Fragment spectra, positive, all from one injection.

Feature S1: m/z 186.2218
57.0699 (100, C4H9+), 71.0854 (58, C5H11+), 81.0686 (13), 84.9587 (6), 85.1007 (20, C6H13+), 134.9427 (9), 136.9298 (6), 137.9812 (3), 139.9925 (7), 160.9930 (1), 161.8449 (2), 168.9930 (6), 171.1239 (10), 186.2201 (19, precursor)
Result: Composition C12H28N+; not identified further. May be an in-source fragment. (p = 0.96). RT 844 s.

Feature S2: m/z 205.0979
74.0236 (4, C2H4NO2+), 117.0564 (3), 118.0653 (8, C8H8N+), 124.9664 (2), 130.0655 (4, C9H8N+), 132.0826 (8), 140.0475 (2), 142.0698 (1), 143.0739 (1), 144.0476 (3), 144.0808 (28, C10H10N+), 144.1069 (4), 146.0607 (100, C9H8NO+), 147.0428 (1), 151.0189 (4), 154.9745 (8), 156.9418 (3), 159.0931 (13), 170.0590 (1), 172.9328 (1), 172.9840 (1), 188.0706 (89, C11H10NO2+), 188.1423 (1), 188.8363 (1)
Result: [M+H]+, C11H12N2O2, NC(Cc1c[nH]c2ccccc12)C(=O)O, Tryptophan [level 2] Could also be O=C(O)CNCc1c[nH]c2ccccc12. RT 329 s.

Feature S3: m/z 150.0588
56.0498 (100, C3H6N+), 61.0101 (36, C2H5S+), 74.0253 (6), 74.0617 (12), 85.0085 (6), 87.0264 (20, C4H7S+), 95.9997 (3), 102.0564 (24), 104.0537 (49, C4H10NS+), 105.0373 (7, C4H9OS+), 133.0326 (28, C5H9O2S+), 135.0696 (2), 150.0600 (5, precursor)
Result: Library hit: Methionine; C5H11NO2S; [M+H]+; CSCCC(N)C(=O)O. RT 117 s.

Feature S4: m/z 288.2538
67.9742 (3), 70.0634 (14), 71.0862 (2, C5H11+), 85.1009 (6, C6H13+), 88.0758 (64, C4H10NO+), 88.1110 (1), 89.0136 (2), 95.0876 (1), 105.0726 (6), 106.0870 (100, C4H12NO2+), 106.1260 (2), 133.0612 (8), 133.0835 (1), 137.0962 (8), 178.1624 (4), 227.1993 (37), 228.2097 (6), 244.9209 (5), 250.9633 (2), 270.2413 (11), 272.9559 (1), 288.2511 (14, precursor)
Result: Lauryl diethanolamide, C16H33NO3, [M+H]+, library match (level 2). SMILES CCCCCCCCCCCC(=O)N(CCO)CCO Branching and double-bond position are not determined by this spectrum. RT 938 s.

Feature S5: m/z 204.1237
60.0806 (19, C3H10N+), 85.0287 (100, C4H5O2+), 144.1016 (2), 145.0502 (12, C6H9O4+), 204.1246 (21, precursor)
Result: Composition C9H18NO4+; not identified further. (p = 1.00). RT 108 s.

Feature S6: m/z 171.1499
55.0542 (7, C4H7+), 58.0656 (100, C3H8N+), 59.0498 (6, C3H7O+), 68.0489 (1), 69.0677 (3), 70.0648 (2), 72.0809 (6, C4H10N+), 74.0596 (3), 79.0536 (3), 81.0563 (5), 82.0663 (2), 95.0841 (5), 96.0807 (17, C6H10N+), 97.0884 (2), 107.0845 (1), 108.0797 (2), 109.1006 (3), 112.1117 (2), 113.1072 (8, C6H13N2+), 114.0891 (5), 119.0869 (2), 122.0909 (2), 122.9639 (2), 153.1375 (6), 154.1237 (22, C9H16NO+), 155.1255 (2), 171.1499 (46, precursor)
Result: Ion C9H19N2O+, likely [M+H]+ of C9H18N2O; structure open. (p = 0.97). RT 148 s.
Structure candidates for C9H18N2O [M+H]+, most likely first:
- CC1(C)CC(=NO)CC(C)(C)N1: 0.38
- something else: 0.62

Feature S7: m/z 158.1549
57.0700 (44, C4H9+), 68.9984 (1), 74.0604 (1), 102.0912 (72, C5H12NO+), 116.1041 (3), 130.9213 (2), 158.1543 (100, precursor)
Result: Ion C9H20NO+, likely [M+H]+ of C9H19NO; structure open. (p = 0.97). RT 783 s.

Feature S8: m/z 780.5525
71.0722 (3), 86.0964 (23, C5H12N+), 97.1000 (5), 109.0969 (2), 146.9829 (31, C2H5NaO4P+), 184.0736 (40), 184.1138 (1), 401.1931 (1), 443.2476 (3), 450.2986 (1), 478.3265 (6, C22H50NNaO6P+), 500.3011 (3), 566.7643 (4), 575.5037 (10), 597.4874 (39), 597.7186 (1), 598.4924 (4), 599.7424 (1), 622.5005 (4), 721.4783 (61, C39H71NaO8P+), 721.5915 (1), 721.7782 (1), 721.9509 (1), 722.0975 (1), 722.1603 (1), 722.3190 (1), 722.4791 (4), 722.5428 (3), 722.7310 (2), 722.8336 (1), 755.5315 (1), 768.4625 (1), 777.5342 (1), 780.5549 (100, precursor)
Result: Ion C42H80NNaO8P+, likely [M+Na]+ of C42H80NO8P; structure open. (p = 0.95). RT 977 s.

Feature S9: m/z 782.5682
86.0972 (15, C5H12N+), 87.0943 (11), 113.0121 (3), 125.0001 (9), 133.0854 (5), 146.9818 (56, C2H5NaO4P+), 184.0729 (100), 187.1068 (5), 201.1224 (10), 212.1220 (7), 257.9985 (7), 264.9742 (5), 327.1308 (8), 335.6813 (7), 353.2194 (5), 405.1844 (2), 414.2625 (3), 478.3318 (2), 479.3353 (3), 499.1653 (4), 499.2440 (2), 500.3083 (5), 502.3299 (10, C26H49NO6P+), 543.8505 (2), 551.5067 (3), 554.2515 (7), 577.5206 (5, C37H69O4+), 599.5037 (15), 600.2176 (5), 617.2697 (4), 649.8716 (3), 723.4927 (31, C39H73NaO8P+), 724.4788 (2), 747.0473 (7), 764.1317 (2), 782.5649 (55, precursor)
Result: Composition C42H82NNaO8P+; not identified further. (p = 0.93). RT 877 s.

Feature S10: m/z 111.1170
55.0548 (70, C4H7+), 56.9645 (5), 57.0682 (14), 65.0362 (5), 67.0548 (2), 69.0699 (100, C5H9+), 70.1022 (1), 74.9985 (5), 78.9421 (1), 79.0013 (4), 83.0856 (8, C6H11+)
Result: Composition C8H15+; not identified further. (p = 1.00). RT 507 s.

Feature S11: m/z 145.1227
55.0542 (3), 57.0697 (22, C4H9+), 67.0546 (54, C5H7+), 69.0703 (45, C5H9+), 71.0488 (7, C4H7O+), 80.0625 (1), 81.0700 (14, C6H9+), 84.9599 (30), 107.0861 (2), 109.1016 (100, C8H13+)
Result: Ion C8H17O2+, likely [M+H]+ of C8H16O2; structure open. (p = 0.93). RT 568 s.

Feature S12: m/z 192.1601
55.0542 (7), 59.0491 (16, C3H7O+), 62.0304 (1), 83.0863 (5), 86.0588 (5), 98.0974 (75, C6H12N+), 114.0854 (4), 116.1077 (28, C6H14NO+), 136.1104 (9), 138.1294 (10), 156.1383 (22, C9H18NO+), 174.1489 (100, C9H20NO2+), 174.2125 (1), 192.1594 (66, precursor)
Result: [M+H]+ of Triisopropanolamine (C9H21NO3); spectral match. CC(O)CN(CC(C)O)CC(C)O. RT 100 s.

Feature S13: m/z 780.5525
56.0493 (9, C3H6N+), 80.9503 (3), 85.1007 (10, C6H13+), 86.0969 (42, C5H12N+), 110.0716 (2), 136.0758 (7, C8H10NO+), 146.9823 (55, C2H5NaO4P+), 149.1332 (3, C11H17+), 184.0728 (45), 201.1227 (9), 201.1479 (2), 300.1368 (1), 337.2677 (5), 389.3089 (4), 493.2282 (3), 502.3249 (4), 510.2754 (3), 551.4970 (5), 573.4840 (1), 575.3997 (2), 575.5071 (12, C40H65NO+•), 594.2969 (5), 597.4876 (70), 597.7614 (1), 598.4862 (2), 630.8097 (6), 644.3593 (10), 693.3621 (3), 717.0653 (3), 717.2501 (2), 721.4781 (47, C39H71NaO8P+), 721.6008 (2), 722.0068 (6), 722.5827 (1), 748.7518 (4), 780.5505 (100, precursor)
Result: Ion C42H80NNaO8P+, likely [M+Na]+ of C42H80NO8P; structure open. (p = 0.94). RT 915 s.

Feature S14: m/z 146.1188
58.0648 (5, C3H8N+), 59.0728 (3), 60.0811 (63, C3H10N+), 84.0430 (9), 87.0438 (100, C4H7O2+), 87.0929 (2), 146.1181 (91, precursor)
Result: Composition C7H16NO2+; not identified further. (p = 1.00). RT 82 s.

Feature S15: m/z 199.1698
55.0536 (13, C4H7+), 57.0696 (14, C4H9+), 69.0698 (100, C5H9+), 69.1024 (2), 71.0489 (14, C4H7O+), 83.0863 (2), 84.9562 (2), 96.0899 (1), 107.0861 (5, C8H11+), 110.8680 (1), 111.1172 (12, C8H15+), 111.1422 (1), 120.9551 (1), 135.0187 (9), 171.1483 (2), 181.0112 (1)
Result: Composition C12H23O2+; not identified further. (p = 1.00). RT 982 s.
Structure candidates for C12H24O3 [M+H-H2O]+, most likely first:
- CC(C)C(=O)OCC(C)(C)C(O)C(C)C: 0.10
- something else: 0.90

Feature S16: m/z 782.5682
86.0963 (9, C5H12N+), 98.9834 (3), 109.1016 (3), 110.0971 (2), 125.1320 (4, C9H17+), 146.9822 (24, C2H5NaO4P+), 147.0150 (1), 148.9830 (1), 184.0734 (100), 184.1240 (2), 185.0733 (2), 186.0788 (3), 198.9775 (2), 265.2490 (3), 415.2303 (3), 441.2406 (2), 478.3323 (1), 526.3289 (2), 527.3350 (3), 573.4860 (3), 577.5114 (2), 599.5039 (26), 600.4493 (1), 600.4932 (3), 723.4932 (26, C39H73NaO8P+), 724.4950 (4), 724.5389 (1), 740.0609 (2), 749.5082 (3), 782.5695 (55, precursor)
Result: Composition C42H82NNaO8P+; not identified further. (p = 0.97). RT 1003 s.

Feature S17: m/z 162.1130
60.0806 (31, C3H10N+), 85.0276 (13, C4H5O2+), 102.0918 (20, C5H12NO+), 103.0390 (40, C4H7O3+), 103.0766 (1), 162.1129 (100, precursor)
Result: Composition C7H16NO3+; not identified further. (p = 1.00). RT 77 s.

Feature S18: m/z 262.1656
59.0492 (8, C3H7O+), 59.0751 (3), 60.0801 (6, C3H10N+), 85.0287 (100, C4H5O2+), 85.0778 (1), 116.9287 (4), 141.0925 (1), 144.0976 (4), 145.0494 (18, C6H9O4+), 185.0789 (10), 185.1346 (1), 186.9232 (5), 195.9081 (2), 198.0344 (3), 226.8954 (6), 243.9289 (2), 262.1659 (42, precursor)
Result: Level 3: CAR 5:0;O | C12H23NO5 | [M+H]+. RT 200 s.

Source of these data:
Organism: Mus musculus
Mass spectrometer: 6545 Q-TOF LC/MS
Preparation in this study: BALF extracted with chloroform-methanol-water (1:3:1); Agilent 6545 Q-TOF, Poroshell 120 SB-C18 reversed-phase column, positive ESI mode, MS1 threshold 1E4, MS2 1E3.
Run details: latitude and longitude as deposited: 40.00 N, 83.02 W; treatment: no ARDS, untreated; extract: chloroform-methanol-water (1:3:1); health: healthy; material: bronchoalveolar lavage fluid
Data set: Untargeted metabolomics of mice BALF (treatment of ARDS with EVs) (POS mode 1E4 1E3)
